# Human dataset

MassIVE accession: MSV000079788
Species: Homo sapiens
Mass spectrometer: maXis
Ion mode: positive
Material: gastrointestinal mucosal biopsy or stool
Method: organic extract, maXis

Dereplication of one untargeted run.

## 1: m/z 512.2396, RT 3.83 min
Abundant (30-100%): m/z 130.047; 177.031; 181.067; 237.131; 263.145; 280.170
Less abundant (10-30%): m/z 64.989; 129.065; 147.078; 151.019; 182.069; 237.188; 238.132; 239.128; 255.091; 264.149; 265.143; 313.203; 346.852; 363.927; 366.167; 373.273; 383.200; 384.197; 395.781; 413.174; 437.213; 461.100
C24H38N3O7S+; most likely C24H37N3O7S as [M+H]+. No structure assigned. Likely class: Carboxylic acids and derivatives. (p = 0.90).
Candidates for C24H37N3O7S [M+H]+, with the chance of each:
- CC(C)(C)c1cc(SCC(NC(=O)CCC(N)C(=O)O)C(=O)NCC(=O)O)cc(C(C)(C)C)c1O (in silico): 23%
- not listed: 77%
Peaks:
- 413.174 = C19H29N2O6S+
- 383.200 = C19H31N2O4S+
- 265.143 = C15H21O4+
- 264.149 = C17H18N3+
- 263.145 = C16H23OS+
- 239.128 = C13H19O4+
- 181.067 = C10H13OS+
- 129.065 = C5H9N2O2+

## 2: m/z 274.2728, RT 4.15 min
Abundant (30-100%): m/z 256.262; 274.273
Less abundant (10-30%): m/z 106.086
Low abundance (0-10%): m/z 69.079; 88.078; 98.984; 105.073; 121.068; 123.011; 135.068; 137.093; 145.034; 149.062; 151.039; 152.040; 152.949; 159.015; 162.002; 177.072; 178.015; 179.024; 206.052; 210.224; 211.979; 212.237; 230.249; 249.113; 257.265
Composition C16H36NO2+; not identified further. (p = 0.92).
Candidates, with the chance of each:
- Palmitic acid, CCCCCCCCCCCCCCCC(=O)O as [M+NH4]+: 26%
- Lauryldiethanolamine, CCCCCCCCCCCCN(CCO)CCO as [M+H]+: 4%
- not listed: 70%
Peaks:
- 274.273 = precursor
- 256.262 = C16H34NO+
- 230.249 = C14H32NO+
- 212.237 = C14H30N+
- 106.086 = C4H12NO2+

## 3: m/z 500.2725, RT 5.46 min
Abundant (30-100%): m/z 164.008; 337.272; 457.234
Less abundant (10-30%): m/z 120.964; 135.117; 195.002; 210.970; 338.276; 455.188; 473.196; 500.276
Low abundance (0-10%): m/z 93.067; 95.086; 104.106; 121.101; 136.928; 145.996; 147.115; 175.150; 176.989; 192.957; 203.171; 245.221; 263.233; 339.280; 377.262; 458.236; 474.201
Composition C23H44NNaO7P+; not identified further. (p = 1.00).
Peaks:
- 500.276 = precursor
- 457.234 = C21H39NaO7P+
- 377.262 = C21H38NaO4+
- 263.233 = C16H32NaO+
- 195.002 = C3H9NaO6P+
- 164.008 = C2H8NNaO4P+
- 135.117 = C10H15+
- 121.101 = C9H13+
- 104.106 = C5H14NO+
- 95.086 = C7H11+

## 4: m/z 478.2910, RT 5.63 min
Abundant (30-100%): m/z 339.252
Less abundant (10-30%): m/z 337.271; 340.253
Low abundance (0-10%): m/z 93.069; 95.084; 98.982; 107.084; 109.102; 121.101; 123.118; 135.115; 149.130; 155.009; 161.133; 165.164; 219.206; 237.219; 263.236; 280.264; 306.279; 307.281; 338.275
Composition C23H45NO7P+; not identified further. (p = 0.95).
Peaks:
- 339.252 = C20H35O4+
- 337.271 = C21H37O3+
- 306.279 = C20H36NO+
- 280.264 = C18H34NO+
- 155.009 = C3H8O5P+
- 121.101 = C9H13+
- 107.084 = C8H11+

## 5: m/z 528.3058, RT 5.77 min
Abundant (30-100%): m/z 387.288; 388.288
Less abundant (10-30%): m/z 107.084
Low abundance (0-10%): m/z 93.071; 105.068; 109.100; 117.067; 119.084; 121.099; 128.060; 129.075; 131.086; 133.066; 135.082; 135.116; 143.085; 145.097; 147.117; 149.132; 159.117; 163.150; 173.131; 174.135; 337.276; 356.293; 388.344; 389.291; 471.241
Lipid: LPE 22:5 (C27H46NO7P, [M+H]+).
Peaks:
- 387.288 = C25H39O3+
- 356.293 = C24H38NO+
- 173.131 = C13H17+
- 159.117 = C12H15+
- 149.132 = C11H17+
- 147.117 = C11H15+
- 135.116 = C10H15+
- 131.086 = C10H11+

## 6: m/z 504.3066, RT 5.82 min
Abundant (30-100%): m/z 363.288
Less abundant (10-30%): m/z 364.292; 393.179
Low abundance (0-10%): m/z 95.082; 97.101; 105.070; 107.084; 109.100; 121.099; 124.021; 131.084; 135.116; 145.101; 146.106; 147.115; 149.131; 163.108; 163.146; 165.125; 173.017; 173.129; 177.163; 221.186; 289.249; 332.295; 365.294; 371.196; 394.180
Fragments are those of a lysophosphatidylethanolamine. Mass fits LPE 20:3, C25H46NO7P, as [M+H]+.
Peaks:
- 363.288 = C23H39O3+
- 332.295 = C22H38NO+
- 177.163 = C13H21+
- 149.131 = C11H17+
- 135.116 = C10H15+
- 109.100 = C8H13+

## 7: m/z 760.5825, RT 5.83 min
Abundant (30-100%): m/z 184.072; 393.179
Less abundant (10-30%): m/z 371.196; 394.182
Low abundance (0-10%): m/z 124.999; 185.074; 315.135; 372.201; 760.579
Lipid: PC 34:1 (C42H82NO8P, [M+H]+).
Peaks:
- 760.579 = precursor
- 371.196 = C19H32O5P+

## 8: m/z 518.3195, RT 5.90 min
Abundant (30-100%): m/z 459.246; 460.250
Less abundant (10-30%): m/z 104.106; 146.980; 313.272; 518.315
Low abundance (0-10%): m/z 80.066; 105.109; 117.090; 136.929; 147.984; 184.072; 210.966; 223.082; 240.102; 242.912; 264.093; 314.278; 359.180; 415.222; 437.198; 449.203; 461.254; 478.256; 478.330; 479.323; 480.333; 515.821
Lipid LPC 16:0 (C24H50NO7P, [M+Na]+); chains and positions are not fixed. (p = 0.93).
Peaks:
- 518.315 = precursor
- 478.330 = C24H49NO6P+
- 459.246 = C21H41NaO7P+
- 313.272 = C19H37O3+
- 146.980 = C2H5NaO4P+
- 104.106 = C5H14NO+

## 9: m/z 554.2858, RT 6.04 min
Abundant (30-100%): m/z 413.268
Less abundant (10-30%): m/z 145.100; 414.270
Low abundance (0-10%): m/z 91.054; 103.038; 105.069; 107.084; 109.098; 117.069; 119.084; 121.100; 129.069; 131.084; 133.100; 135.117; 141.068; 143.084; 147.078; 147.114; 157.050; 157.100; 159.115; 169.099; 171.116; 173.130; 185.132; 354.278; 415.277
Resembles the [M+H]+ spectrum of LPE 22:6 (m/z 526.2928); the precursor differs by +CO. 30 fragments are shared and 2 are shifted. Ion C28H45NO8P+, neutral C28H44NO8P. Treat the relationship as a lead only.
Peaks:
- 413.268 = C26H37O4+
- 185.132 = C14H17+
- 171.116 = C13H15+
- 159.115 = C12H15+
- 157.100 = C12H13+
- 157.050 = C7H9O4+
- 145.100 = C11H13+
- 143.084 = C11H11+
- 141.068 = C4H14O3P+
- 135.117 = C10H15+
- 133.100 = C10H13+
- 131.084 = C10H11+
- 129.069 = C10H9+
- 121.100 = C9H13+
- 119.084 = C9H11+
- 117.069 = C9H9+
- 105.069 = C8H9+
- 91.054 = C7H7+

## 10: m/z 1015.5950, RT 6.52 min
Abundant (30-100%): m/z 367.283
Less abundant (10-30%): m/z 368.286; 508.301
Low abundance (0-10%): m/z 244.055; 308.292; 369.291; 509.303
Composition C48H93N2O16P2+; not identified further. Likely class: Glycerophospholipids. (p = 0.97).
Candidates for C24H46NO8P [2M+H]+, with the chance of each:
- CCCCCCCCC=CCCCCCCCC(=O)OCC(COP(=O)(O)OCCN)OC=O (in silico): 13%
- CCCCCCCCC=CCCCCCCCC(=O)OC(COC=O)COP(=O)(O)OCCN (in silico): 8%
- not listed: 79%

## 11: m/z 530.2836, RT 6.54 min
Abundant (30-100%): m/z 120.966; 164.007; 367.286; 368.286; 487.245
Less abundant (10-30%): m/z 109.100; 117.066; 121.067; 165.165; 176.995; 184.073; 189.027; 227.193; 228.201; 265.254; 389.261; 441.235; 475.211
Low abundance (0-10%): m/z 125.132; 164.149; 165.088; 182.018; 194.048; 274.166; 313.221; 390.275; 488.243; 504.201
Composition C24H46NNaO8P+; not identified further. Likely class: Glycerophospholipids. (p = 0.97).
Peaks:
- 487.245 = C22H41NaO8P+
- 367.286 = C22H39O4+
- 189.027 = C5H11NaO4P+
- 182.018 = C2H10NNaO5P+
- 165.165 = C12H21+
- 165.088 = C8H14NaO2+
- 164.007 = C2H8NNaO4P+
- 125.132 = C9H17+
- 109.100 = C8H13+

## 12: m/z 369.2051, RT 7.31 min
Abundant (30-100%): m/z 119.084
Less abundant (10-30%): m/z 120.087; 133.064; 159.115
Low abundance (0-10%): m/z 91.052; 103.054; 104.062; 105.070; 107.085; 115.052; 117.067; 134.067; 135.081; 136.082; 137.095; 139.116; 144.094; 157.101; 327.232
Composition C23H29O4+; not identified further. (p = 0.99).
Candidates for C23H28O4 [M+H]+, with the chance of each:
- Cc1ccc(C2OCC3(CO2)COC(c2ccc(C)cc2C)OC3)c(C)c1: 6%
- Cc1cc(C)cc(C2OCC3(CO2)COC(c2cc(C)cc(C)c2)OC3)c1: 5%
- Cc1ccc(C2OCC3(CO2)COC(c2ccc(C)c(C)c2)OC3)cc1C (in silico): 5%
- Cc1ccc(C)c(C2OCC3(CO2)COC(c2cc(C)ccc2C)OC3)c1: 4%
- Cc1cccc(C)c1C1OCC2(CO1)COC(c1c(C)cccc1C)OC2: 3%
- not listed: 77%
Peaks:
- 159.115 = C12H15+
- 135.081 = C9H11O+
- 133.064 = C9H9O+
- 119.084 = C9H11+
- 107.085 = C8H11+

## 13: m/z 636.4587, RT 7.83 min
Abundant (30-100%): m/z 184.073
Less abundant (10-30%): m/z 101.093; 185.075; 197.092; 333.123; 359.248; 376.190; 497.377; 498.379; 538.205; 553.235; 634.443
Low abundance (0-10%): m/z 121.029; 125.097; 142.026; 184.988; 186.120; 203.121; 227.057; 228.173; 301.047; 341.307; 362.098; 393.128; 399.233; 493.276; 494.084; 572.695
Level 3: PC 25:0 | C33H66NO8P | [M+H]+.
Peaks:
- 228.173 = C16H22N+
- 197.092 = C7H18O4P+
- 142.026 = C2H9NO4P+
- 125.097 = C8H13O+
- 121.029 = C7H5O2+

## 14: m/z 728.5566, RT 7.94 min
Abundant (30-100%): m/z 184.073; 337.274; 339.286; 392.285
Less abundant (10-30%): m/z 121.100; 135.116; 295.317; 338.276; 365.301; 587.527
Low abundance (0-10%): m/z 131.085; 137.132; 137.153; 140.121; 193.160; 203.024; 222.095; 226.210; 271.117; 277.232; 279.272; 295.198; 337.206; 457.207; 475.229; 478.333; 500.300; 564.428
Composition C41H79NO7P+; not identified further. (p = 0.98).
Peaks:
- 365.301 = C23H41O3+
- 339.286 = C21H39O3+
- 337.274 = C21H37O3+
- 137.132 = C10H17+
- 135.116 = C10H15+
- 131.085 = C10H11+
- 121.100 = C9H13+

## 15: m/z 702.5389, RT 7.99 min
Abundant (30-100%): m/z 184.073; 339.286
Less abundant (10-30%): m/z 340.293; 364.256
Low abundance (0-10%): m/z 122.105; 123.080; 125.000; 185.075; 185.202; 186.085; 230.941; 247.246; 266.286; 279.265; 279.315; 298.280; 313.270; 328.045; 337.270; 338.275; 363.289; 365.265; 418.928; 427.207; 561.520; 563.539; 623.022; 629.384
Composition C39H77NO7P+; not identified further. (p = 0.96).
Peaks:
- 563.539 = C37H71O3+
- 561.520 = C37H69O3+
- 339.286 = C21H39O3+
- 313.270 = C19H37O3+
- 279.265 = C19H35O+
- 125.000 = C2H6O4P+

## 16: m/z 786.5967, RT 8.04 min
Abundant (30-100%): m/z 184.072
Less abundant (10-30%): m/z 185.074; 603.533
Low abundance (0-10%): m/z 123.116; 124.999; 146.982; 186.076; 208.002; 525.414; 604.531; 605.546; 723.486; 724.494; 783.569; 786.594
Composition C44H85NO8P+; not identified further. (p = 0.98).
Peaks:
- 786.594 = precursor
- 605.546 = C39H73O4+
- 604.531 = C38H70NO4+
- 603.533 = C39H71O4+

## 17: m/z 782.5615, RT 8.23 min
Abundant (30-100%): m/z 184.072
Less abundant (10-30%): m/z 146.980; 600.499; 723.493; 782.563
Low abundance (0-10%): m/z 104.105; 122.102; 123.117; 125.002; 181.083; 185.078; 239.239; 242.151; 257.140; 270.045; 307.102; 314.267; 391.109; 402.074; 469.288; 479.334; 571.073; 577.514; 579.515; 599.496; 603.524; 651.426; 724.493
Composition C42H82NNaO8P+; not identified further. Likely class: Glycerophospholipids. (p = 0.97).
Peaks:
- 782.563 = precursor
- 723.493 = C39H73NaO8P+
- 469.288 = C22H46O8P+

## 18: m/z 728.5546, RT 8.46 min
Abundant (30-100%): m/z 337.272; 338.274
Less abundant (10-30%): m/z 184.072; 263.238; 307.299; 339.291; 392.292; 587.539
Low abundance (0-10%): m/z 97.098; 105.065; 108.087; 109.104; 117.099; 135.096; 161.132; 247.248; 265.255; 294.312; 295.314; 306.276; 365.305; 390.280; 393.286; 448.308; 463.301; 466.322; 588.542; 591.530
Composition C41H79NO7P+; not identified further. Likely class: Glycerophospholipids. (p = 0.97).
Peaks:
- 591.530 = C38H71O4+
- 587.539 = C39H71O3+
- 390.280 = C27H36NO+
- 365.305 = C23H41O3+
- 337.272 = C21H37O3+
- 307.299 = C21H39O+
- 306.276 = C20H36NO+
- 263.238 = C18H31O+
- 161.132 = C12H17+

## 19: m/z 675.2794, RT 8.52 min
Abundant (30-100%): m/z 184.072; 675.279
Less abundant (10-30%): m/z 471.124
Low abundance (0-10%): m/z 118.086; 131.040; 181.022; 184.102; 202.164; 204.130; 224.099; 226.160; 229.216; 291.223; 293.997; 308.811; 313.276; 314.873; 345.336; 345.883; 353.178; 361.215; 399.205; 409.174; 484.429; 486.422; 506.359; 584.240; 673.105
Level 4: C32H35FN10O6 | [M+H]+.
Peaks:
- 675.279 = precursor
- 118.086 = C5H12NO2+

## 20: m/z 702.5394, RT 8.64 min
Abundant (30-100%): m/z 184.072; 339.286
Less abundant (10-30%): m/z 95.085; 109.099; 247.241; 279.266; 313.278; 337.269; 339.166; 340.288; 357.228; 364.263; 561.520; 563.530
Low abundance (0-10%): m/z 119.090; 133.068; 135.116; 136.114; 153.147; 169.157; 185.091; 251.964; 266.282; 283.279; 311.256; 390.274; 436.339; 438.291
Composition C39H77NO7P+; not identified further. Likely class: Glycerophospholipids. (p = 0.97).
Peaks:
- 561.520 = C37H69O3+
- 436.339 = C26H46NO4+
- 390.274 = C20H41NO4P+
- 339.286 = C21H39O3+
- 311.256 = C19H35O3+
- 279.266 = C19H35O+
- 266.282 = C18H36N+
- 247.241 = C18H31+
- 169.157 = C11H21O+
- 135.116 = C10H15+
- 95.085 = C7H11+

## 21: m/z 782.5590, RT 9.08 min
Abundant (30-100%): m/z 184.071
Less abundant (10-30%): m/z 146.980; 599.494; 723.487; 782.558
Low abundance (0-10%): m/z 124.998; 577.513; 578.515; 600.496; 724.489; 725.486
Composition C42H82NNaO8P+; not identified further. (p = 0.97).
Peaks:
- 782.558 = precursor
- 724.489 = C38H72NNaO8P+
- 723.487 = C39H73NaO8P+

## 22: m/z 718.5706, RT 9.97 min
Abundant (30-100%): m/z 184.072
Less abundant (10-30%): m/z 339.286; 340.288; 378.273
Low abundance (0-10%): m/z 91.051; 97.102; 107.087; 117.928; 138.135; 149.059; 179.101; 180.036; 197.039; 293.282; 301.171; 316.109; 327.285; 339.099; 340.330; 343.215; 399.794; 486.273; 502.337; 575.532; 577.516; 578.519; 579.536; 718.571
Level 3: PC O-32:1 | C40H80NO7P | [M+H]+.
Peaks:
- 718.571 = precursor
- 579.536 = C37H71O4+
- 577.516 = C37H69O4+
- 378.273 = C19H41NO4P+
- 339.286 = C21H39O3+
- 293.282 = C20H37O+
- 149.059 = C9H9O2+
- 97.102 = C7H13+
